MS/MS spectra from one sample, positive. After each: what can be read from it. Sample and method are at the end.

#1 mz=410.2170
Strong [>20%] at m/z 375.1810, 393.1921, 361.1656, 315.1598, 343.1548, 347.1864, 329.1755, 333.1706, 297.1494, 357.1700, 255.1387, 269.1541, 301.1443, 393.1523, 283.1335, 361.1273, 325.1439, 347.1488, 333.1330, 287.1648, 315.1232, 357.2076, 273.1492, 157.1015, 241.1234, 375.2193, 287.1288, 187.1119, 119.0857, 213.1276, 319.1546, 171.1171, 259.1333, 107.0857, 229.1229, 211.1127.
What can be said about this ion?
Ion C21H32NO7+, likely [M+NH4]+ of C21H28O7; structure open. (p = 0.93). It comes off at 8.2 min.
Peak formulas, by exact mass: m/z 107.0857 C8H11+; m/z 119.0857 C9H11+; m/z 157.1015 C12H13+; m/z 171.1171 C13H15+; m/z 187.1119 C13H15O+; m/z 211.1127 C15H15O+; m/z 213.1276 C15H17O+; m/z 229.1229 C15H17O2+; m/z 259.1333 C16H19O3+; m/z 269.1541 C18H21O2+; m/z 273.1492 C17H21O3+; m/z 283.1335 C18H19O3+; m/z 287.1648 C18H23O3+; m/z 297.1494 C19H21O3+; m/z 301.1443 C18H21O4+; m/z 315.1232 C18H19O5+; m/z 315.1598 C19H23O4+; m/z 319.1546 C18H23O5+; m/z 325.1439 C20H21O4+; m/z 329.1755 C20H25O4+; m/z 333.1330 C18H21O6+; m/z 333.1706 C19H25O5+; m/z 343.1548 C20H23O5+; m/z 347.1488 C19H23O6+; m/z 347.1864 C20H27O5+; m/z 357.1700 C21H25O5+; m/z 361.1656 C20H25O6+; m/z 375.1810 C21H27O6+; m/z 393.1921 C21H29O7+

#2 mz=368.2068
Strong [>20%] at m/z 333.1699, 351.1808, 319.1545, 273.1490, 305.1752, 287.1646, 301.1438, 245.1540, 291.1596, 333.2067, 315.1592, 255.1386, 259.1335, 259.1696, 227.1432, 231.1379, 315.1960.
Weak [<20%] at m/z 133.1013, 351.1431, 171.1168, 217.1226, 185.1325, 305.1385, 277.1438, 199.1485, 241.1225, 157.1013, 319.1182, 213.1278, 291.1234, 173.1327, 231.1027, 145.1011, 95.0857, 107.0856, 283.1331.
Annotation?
Ion C19H30NO6+, likely [M+NH4]+ of C19H26O6; structure open. (p = 1.00). It comes off at 8.2 min.
Peak formulas, by exact mass: m/z 95.0857 C7H11+; m/z 107.0856 C8H11+; m/z 133.1013 C10H13+; m/z 145.1011 C11H13+; m/z 157.1013 C12H13+; m/z 171.1168 C13H15+; m/z 173.1327 C13H17+; m/z 185.1325 C14H17+; m/z 199.1485 C15H19+; m/z 217.1226 C14H17O2+; m/z 227.1432 C16H19O+; m/z 231.1379 C15H19O2+; m/z 241.1225 C16H17O2+; m/z 245.1540 C16H21O2+; m/z 255.1386 C17H19O2+; m/z 259.1335 C16H19O3+; m/z 259.1696 C17H23O2+; m/z 273.1490 C17H21O3+; m/z 277.1438 C16H21O4+; m/z 283.1331 C18H19O3+; m/z 287.1646 C18H23O3+; m/z 291.1234 C16H19O5+; m/z 291.1596 C17H23O4+; m/z 301.1438 C18H21O4+; m/z 305.1385 C17H21O5+; m/z 305.1752 C18H25O4+; m/z 315.1592 C19H23O4+; m/z 319.1545 C18H23O5+; m/z 333.1699 C19H25O5+; m/z 351.1808 C19H27O6+

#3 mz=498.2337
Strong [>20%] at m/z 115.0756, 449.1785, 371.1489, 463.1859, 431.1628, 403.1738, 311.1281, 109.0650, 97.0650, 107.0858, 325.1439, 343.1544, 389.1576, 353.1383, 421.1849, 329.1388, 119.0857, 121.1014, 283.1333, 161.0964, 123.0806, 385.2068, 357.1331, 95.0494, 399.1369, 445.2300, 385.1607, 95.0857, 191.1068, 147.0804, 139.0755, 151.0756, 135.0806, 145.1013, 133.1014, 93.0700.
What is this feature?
The ion is C24H36NO10+. (p = 1.00). It comes off at 8.3 min.
Peak formulas, by exact mass: m/z 93.0700 C7H9+; m/z 95.0494 C6H7O+; m/z 95.0857 C7H11+; m/z 97.0650 C6H9O+; m/z 107.0858 C8H11+; m/z 109.0650 C7H9O+; m/z 115.0756 C6H11O2+; m/z 119.0857 C9H11+; m/z 121.1014 C9H13+; m/z 123.0806 C8H11O+; m/z 133.1014 C10H13+; m/z 135.0806 C9H11O+; m/z 139.0755 C8H11O2+; m/z 145.1013 C11H13+; m/z 147.0804 C10H11O+; m/z 151.0756 C9H11O2+; m/z 161.0964 C11H13O+; m/z 191.1068 C12H15O2+; m/z 353.1383 C21H21O5+; m/z 371.1489 C21H23O6+; m/z 421.1849 C22H29O8+; m/z 445.2300 C21H35NO9+•

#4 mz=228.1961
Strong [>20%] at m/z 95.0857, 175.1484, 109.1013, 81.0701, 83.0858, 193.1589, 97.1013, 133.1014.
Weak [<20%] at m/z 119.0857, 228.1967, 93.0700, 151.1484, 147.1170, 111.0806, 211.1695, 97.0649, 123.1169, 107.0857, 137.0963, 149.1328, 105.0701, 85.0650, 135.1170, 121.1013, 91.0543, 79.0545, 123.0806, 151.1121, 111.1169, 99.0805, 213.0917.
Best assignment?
The ion is C13H26NO2+. Class: Fatty Acyls. (p = 1.00). It comes off at 8.3 min.
Peak formulas, by exact mass: m/z 79.0545 C6H7+; m/z 81.0701 C6H9+; m/z 83.0858 C6H11+; m/z 85.0650 C5H9O+; m/z 91.0543 C7H7+; m/z 93.0700 C7H9+; m/z 95.0857 C7H11+; m/z 97.0649 C6H9O+; m/z 97.1013 C7H13+; m/z 105.0701 C8H9+; m/z 107.0857 C8H11+; m/z 109.1013 C8H13+; m/z 111.0806 C7H11O+; m/z 111.1169 C8H15+; m/z 119.0857 C9H11+; m/z 121.1013 C9H13+; m/z 123.0806 C8H11O+; m/z 123.1169 C9H15+; m/z 133.1014 C10H13+; m/z 135.1170 C10H15+; m/z 147.1170 C11H15+; m/z 149.1328 C11H17+; m/z 151.1121 C10H15O+; m/z 151.1484 C11H19+; m/z 175.1484 C13H19+; m/z 193.1589 C13H21O+; m/z 211.1695 C13H23O2+; m/z 228.1967 precursor

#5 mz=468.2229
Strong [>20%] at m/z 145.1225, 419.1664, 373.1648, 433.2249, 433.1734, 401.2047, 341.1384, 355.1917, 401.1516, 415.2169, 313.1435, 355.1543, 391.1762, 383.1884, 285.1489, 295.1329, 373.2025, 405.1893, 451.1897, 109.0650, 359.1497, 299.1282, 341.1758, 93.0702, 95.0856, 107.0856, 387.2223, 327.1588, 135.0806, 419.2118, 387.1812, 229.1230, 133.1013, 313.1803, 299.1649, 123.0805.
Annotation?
The ion is C23H34NO9+. (p = 0.99). It comes off at 8.3 min.
Peak formulas, by exact mass: m/z 93.0702 C7H9+; m/z 95.0856 C7H11+; m/z 107.0856 C8H11+; m/z 109.0650 C7H9O+; m/z 123.0805 C8H11O+; m/z 133.1013 C10H13+; m/z 135.0806 C9H11O+; m/z 145.1225 C8H17O2+; m/z 229.1230 C15H17O2+; m/z 285.1489 C18H21O3+; m/z 299.1649 C19H23O3+; m/z 313.1803 C20H25O3+; m/z 327.1588 C20H23O4+; m/z 341.1384 C20H21O5+; m/z 341.1758 C21H25O4+; m/z 355.1543 C21H23O5+; m/z 355.1917 C22H27O4+; m/z 359.1497 C20H23O6+; m/z 373.1648 C21H25O6+; m/z 373.2025 C22H29O5+; m/z 387.1812 C22H27O6+; m/z 391.1762 C21H27O7+; m/z 401.2047 C19H31NO8+•

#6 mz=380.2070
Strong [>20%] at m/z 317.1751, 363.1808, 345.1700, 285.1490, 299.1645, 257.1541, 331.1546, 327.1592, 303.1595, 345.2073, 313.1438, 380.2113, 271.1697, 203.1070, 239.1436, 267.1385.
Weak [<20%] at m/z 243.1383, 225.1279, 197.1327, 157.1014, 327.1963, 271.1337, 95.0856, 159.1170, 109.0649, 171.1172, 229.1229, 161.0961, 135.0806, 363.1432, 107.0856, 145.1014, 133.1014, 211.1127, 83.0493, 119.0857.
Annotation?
Ion C20H30NO6+, likely [M+NH4]+ of C20H26O6; structure open. (p = 0.96). It comes off at 8.3 min.
Peak formulas, by exact mass: m/z 83.0493 C5H7O+; m/z 95.0856 C7H11+; m/z 107.0856 C8H11+; m/z 109.0649 C7H9O+; m/z 119.0857 C9H11+; m/z 133.1014 C10H13+; m/z 135.0806 C9H11O+; m/z 145.1014 C11H13+; m/z 157.1014 C12H13+; m/z 159.1170 C12H15+; m/z 161.0961 C11H13O+; m/z 171.1172 C13H15+; m/z 197.1327 C15H17+; m/z 203.1070 C13H15O2+; m/z 229.1229 C15H17O2+; m/z 239.1436 C17H19O+; m/z 243.1383 C16H19O2+; m/z 257.1541 C17H21O2+; m/z 267.1385 C18H19O2+; m/z 271.1337 C17H19O3+; m/z 271.1697 C18H23O2+; m/z 285.1490 C18H21O3+; m/z 299.1645 C19H23O3+; m/z 303.1595 C18H23O4+; m/z 313.1438 C19H21O4+; m/z 317.1751 C19H25O4+; m/z 327.1592 C20H23O4+; m/z 331.1546 C19H23O5+; m/z 345.1700 C20H25O5+; m/z 363.1808 C20H27O6+; m/z 380.2113 precursor

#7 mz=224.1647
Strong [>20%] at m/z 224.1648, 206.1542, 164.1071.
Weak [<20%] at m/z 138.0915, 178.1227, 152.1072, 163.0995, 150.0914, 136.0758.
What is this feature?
Ion C13H22NO2+, likely [M+H]+ of C13H21NO2; structure open. (p = 0.85). It comes off at 8.3 min.
Peak formulas, by exact mass: m/z 138.0915 C8H12NO+; m/z 152.1072 C9H14NO+; m/z 164.1071 C10H14NO+; m/z 178.1227 C11H16NO+; m/z 206.1542 C13H20NO+; m/z 224.1648 precursor

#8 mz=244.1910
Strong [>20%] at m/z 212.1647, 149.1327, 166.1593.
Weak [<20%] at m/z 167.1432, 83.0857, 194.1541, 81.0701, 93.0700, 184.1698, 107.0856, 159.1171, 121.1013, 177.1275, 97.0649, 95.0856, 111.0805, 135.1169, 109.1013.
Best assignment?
Ion C13H26NO3+, likely [M+H]+ of C13H25NO3; structure open. Class: Fatty Acyls. (p = 1.00). It comes off at 8.4 min.
Peak formulas, by exact mass: m/z 81.0701 C6H9+; m/z 83.0857 C6H11+; m/z 93.0700 C7H9+; m/z 95.0856 C7H11+; m/z 97.0649 C6H9O+; m/z 107.0856 C8H11+; m/z 121.1013 C9H13+; m/z 149.1327 C11H17+; m/z 159.1171 C12H15+; m/z 166.1593 C11H20N+; m/z 167.1432 C11H19O+; m/z 177.1275 C12H17O+; m/z 184.1698 C11H22NO+; m/z 194.1541 C12H20NO+; m/z 212.1647 C12H22NO2+

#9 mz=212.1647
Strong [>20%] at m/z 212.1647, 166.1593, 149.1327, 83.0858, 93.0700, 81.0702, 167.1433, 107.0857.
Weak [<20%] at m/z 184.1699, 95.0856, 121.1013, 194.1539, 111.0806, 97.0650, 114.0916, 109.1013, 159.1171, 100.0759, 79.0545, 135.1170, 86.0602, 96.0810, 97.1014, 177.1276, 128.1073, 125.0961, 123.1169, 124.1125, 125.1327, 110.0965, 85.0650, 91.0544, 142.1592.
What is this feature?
The ion is C12H22NO2+. (p = 1.00). It comes off at 8.4 min.
Peak formulas, by exact mass: m/z 79.0545 C6H7+; m/z 81.0702 C6H9+; m/z 83.0858 C6H11+; m/z 86.0602 C4H8NO+; m/z 93.0700 C7H9+; m/z 95.0856 C7H11+; m/z 96.0810 C6H10N+; m/z 97.0650 C6H9O+; m/z 97.1014 C7H13+; m/z 100.0759 C5H10NO+; m/z 107.0857 C8H11+; m/z 109.1013 C8H13+; m/z 110.0965 C7H12N+; m/z 111.0806 C7H11O+; m/z 114.0916 C6H12NO+; m/z 121.1013 C9H13+; m/z 123.1169 C9H15+; m/z 124.1125 C8H14N+; m/z 125.0961 C8H13O+; m/z 125.1327 C9H17+; m/z 128.1073 C7H14NO+; m/z 135.1170 C10H15+; m/z 149.1327 C11H17+; m/z 159.1171 C12H15+; m/z 166.1593 C11H20N+; m/z 167.1433 C11H19O+; m/z 177.1276 C12H17O+; m/z 184.1699 C11H22NO+; m/z 194.1539 C12H20NO+; m/z 212.1647 precursor

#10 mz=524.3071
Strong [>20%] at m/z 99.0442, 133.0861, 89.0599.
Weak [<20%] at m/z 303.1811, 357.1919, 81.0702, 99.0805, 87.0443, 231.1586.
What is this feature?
Ion C24H46NO11+, likely [M+NH4]+ of C24H42O11; structure open. Class: Organooxygen compounds. (p = 0.96). It comes off at 8.4 min.
Peak formulas, by exact mass: m/z 81.0702 C6H9+; m/z 87.0443 C4H7O2+; m/z 89.0599 C4H9O2+; m/z 99.0442 C5H7O2+; m/z 99.0805 C6H11O+; m/z 133.0861 C6H13O3+; m/z 303.1811 C15H27O6+

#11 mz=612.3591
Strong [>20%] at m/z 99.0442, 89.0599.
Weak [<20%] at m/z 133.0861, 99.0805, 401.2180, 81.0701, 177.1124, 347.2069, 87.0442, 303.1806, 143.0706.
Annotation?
Ion C28H54NO13+, likely [M+NH4]+ of C28H50O13; structure open. Class: Carboxylic acids and derivatives. (p = 0.97). It comes off at 8.4 min.
Peak formulas, by exact mass: m/z 81.0701 C6H9+; m/z 87.0442 C4H7O2+; m/z 89.0599 C4H9O2+; m/z 99.0442 C5H7O2+; m/z 99.0805 C6H11O+; m/z 133.0861 C6H13O3+; m/z 143.0706 C7H11O3+; m/z 177.1124 C8H17O4+; m/z 303.1806 C15H27O6+; m/z 347.2069 C17H31O7+

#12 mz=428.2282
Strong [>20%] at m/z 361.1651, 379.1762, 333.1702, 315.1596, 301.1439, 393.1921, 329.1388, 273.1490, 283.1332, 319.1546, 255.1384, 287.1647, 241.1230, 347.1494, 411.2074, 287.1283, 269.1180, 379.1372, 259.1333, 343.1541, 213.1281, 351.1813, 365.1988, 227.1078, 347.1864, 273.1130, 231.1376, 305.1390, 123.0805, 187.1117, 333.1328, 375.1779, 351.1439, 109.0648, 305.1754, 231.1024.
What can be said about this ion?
Ion C21H34NO8+, likely [M+NH4]+ of C21H30O8; structure open. (p = 0.97). It comes off at 8.4 min.
Peak formulas, by exact mass: m/z 109.0648 C7H9O+; m/z 123.0805 C8H11O+; m/z 187.1117 C13H15O+; m/z 213.1281 C15H17O+; m/z 227.1078 C15H15O2+; m/z 231.1024 C14H15O3+; m/z 231.1376 C15H19O2+; m/z 283.1332 C18H19O3+; m/z 287.1647 C18H23O3+; m/z 301.1439 C18H21O4+; m/z 305.1754 C18H25O4+; m/z 315.1596 C19H23O4+; m/z 319.1546 C18H23O5+; m/z 329.1388 C19H21O5+; m/z 333.1328 C18H21O6+; m/z 333.1702 C19H25O5+; m/z 343.1541 C20H23O5+; m/z 347.1494 C19H23O6+; m/z 347.1864 C20H27O5+; m/z 351.1439 C18H23O7+; m/z 351.1813 C19H27O6+; m/z 361.1651 C20H25O6+; m/z 379.1762 C20H27O7+; m/z 393.1921 C21H29O7+

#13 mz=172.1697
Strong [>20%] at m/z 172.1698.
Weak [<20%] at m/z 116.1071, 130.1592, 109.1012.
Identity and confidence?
Ion C10H22NO+, likely [M+H]+ of C10H21NO; structure open. Class: Carboxylic acids and derivatives. (p = 0.98). It comes off at 8.5 min.
Ranked candidates for C10H21NO [M+H]+: 17% N,N-Dibutylacetamide, CCCCN(CCCC)C(C)=O; 83% none of these
Peak formulas, by exact mass: m/z 109.1012 C8H13+; m/z 116.1071 C6H14NO+; m/z 130.1592 C8H20N+; m/z 172.1698 precursor

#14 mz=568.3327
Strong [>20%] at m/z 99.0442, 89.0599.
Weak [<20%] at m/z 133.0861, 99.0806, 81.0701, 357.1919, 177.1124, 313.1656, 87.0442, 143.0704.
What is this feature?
Ion C26H50NO12+, likely [M+NH4]+ of C26H46O12; structure open. (p = 0.97). It comes off at 8.5 min.
Peak formulas, by exact mass: m/z 81.0701 C6H9+; m/z 89.0599 C4H9O2+; m/z 99.0442 C5H7O2+; m/z 99.0806 C6H11O+; m/z 133.0861 C6H13O3+; m/z 177.1124 C8H17O4+

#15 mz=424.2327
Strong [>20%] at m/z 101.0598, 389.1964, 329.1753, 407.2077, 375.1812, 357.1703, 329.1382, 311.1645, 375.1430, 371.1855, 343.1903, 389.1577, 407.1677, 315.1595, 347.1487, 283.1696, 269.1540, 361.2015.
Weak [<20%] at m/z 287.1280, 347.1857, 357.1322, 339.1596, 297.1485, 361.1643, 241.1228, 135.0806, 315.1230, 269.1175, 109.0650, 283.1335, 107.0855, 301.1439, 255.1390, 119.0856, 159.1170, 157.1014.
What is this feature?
Ion C22H34NO7+, likely [M+NH4]+ of C22H30O7; structure open. (p = 0.97). It comes off at 8.5 min.
Peak formulas, by exact mass: m/z 101.0598 C5H9O2+; m/z 107.0855 C8H11+; m/z 109.0650 C7H9O+; m/z 119.0856 C9H11+; m/z 135.0806 C9H11O+; m/z 157.1014 C12H13+; m/z 159.1170 C12H15+; m/z 283.1696 C19H23O2+; m/z 297.1485 C19H21O3+; m/z 311.1645 C20H23O3+; m/z 315.1595 C19H23O4+; m/z 329.1382 C19H21O5+; m/z 329.1753 C20H25O4+; m/z 339.1596 C21H23O4+; m/z 343.1903 C21H27O4+; m/z 347.1487 C19H23O6+; m/z 347.1857 C20H27O5+; m/z 357.1703 C21H25O5+; m/z 361.1643 C20H25O6+; m/z 361.2015 C21H29O5+; m/z 371.1855 C22H27O5+; m/z 375.1812 C21H27O6+; m/z 389.1964 C22H29O6+; m/z 407.2077 C22H31O7+

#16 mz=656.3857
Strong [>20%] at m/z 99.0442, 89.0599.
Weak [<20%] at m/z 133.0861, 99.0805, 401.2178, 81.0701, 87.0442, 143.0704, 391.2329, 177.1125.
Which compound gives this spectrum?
Ion C30H58NO14+, likely [M+NH4]+ of C30H54O14; structure open. Class: Carboxylic acids and derivatives. (p = 0.99). It comes off at 8.5 min.
Peak formulas, by exact mass: m/z 81.0701 C6H9+; m/z 87.0442 C4H7O2+; m/z 89.0599 C4H9O2+; m/z 99.0442 C5H7O2+; m/z 99.0805 C6H11O+; m/z 133.0861 C6H13O3+; m/z 143.0704 C7H11O3+

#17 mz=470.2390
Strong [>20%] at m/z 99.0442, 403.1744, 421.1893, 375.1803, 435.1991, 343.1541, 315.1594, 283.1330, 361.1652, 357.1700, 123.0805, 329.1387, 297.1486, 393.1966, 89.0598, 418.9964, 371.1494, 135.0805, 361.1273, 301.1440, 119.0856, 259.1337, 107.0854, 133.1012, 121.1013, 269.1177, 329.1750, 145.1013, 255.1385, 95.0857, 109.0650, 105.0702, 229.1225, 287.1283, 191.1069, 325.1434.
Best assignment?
The ion is C23H36NO9+. (p = 0.90). It comes off at 8.6 min.
Peak formulas, by exact mass: m/z 89.0598 C4H9O2+; m/z 95.0857 C7H11+; m/z 99.0442 C5H7O2+; m/z 105.0702 C8H9+; m/z 107.0854 C8H11+; m/z 109.0650 C7H9O+; m/z 119.0856 C9H11+; m/z 121.1013 C9H13+; m/z 123.0805 C8H11O+; m/z 133.1012 C10H13+; m/z 135.0805 C9H11O+; m/z 145.1013 C11H13+; m/z 191.1069 C12H15O2+; m/z 229.1225 C15H17O2+; m/z 255.1385 C17H19O2+; m/z 259.1337 C16H19O3+; m/z 325.1434 C20H21O4+; m/z 329.1750 C20H25O4+; m/z 343.1541 C20H23O5+; m/z 357.1700 C21H25O5+; m/z 361.1652 C20H25O6+; m/z 371.1494 C21H23O6+; m/z 375.1803 C21H27O6+; m/z 403.1744 C22H27O7+

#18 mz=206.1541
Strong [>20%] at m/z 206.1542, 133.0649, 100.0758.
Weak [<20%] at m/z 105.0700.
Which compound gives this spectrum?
Ion C13H20NO+, likely [M+H]+ of C13H19NO; structure open. Class: Benzene and substituted derivatives. (p = 0.99). It comes off at 8.6 min.
Peak formulas, by exact mass: m/z 100.0758 C5H10NO+; m/z 133.0649 C9H9O+; m/z 206.1542 precursor

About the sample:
Source given for the study: environmental samples
Acquired on: Q Exactive
Study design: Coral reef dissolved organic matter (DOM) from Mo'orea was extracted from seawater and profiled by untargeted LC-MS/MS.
Method: Q Exactive LC-MS/MS, PPL extract
Material: seawater DOM (PPL extract)
Setting: coral reef, Mo'orea
Title: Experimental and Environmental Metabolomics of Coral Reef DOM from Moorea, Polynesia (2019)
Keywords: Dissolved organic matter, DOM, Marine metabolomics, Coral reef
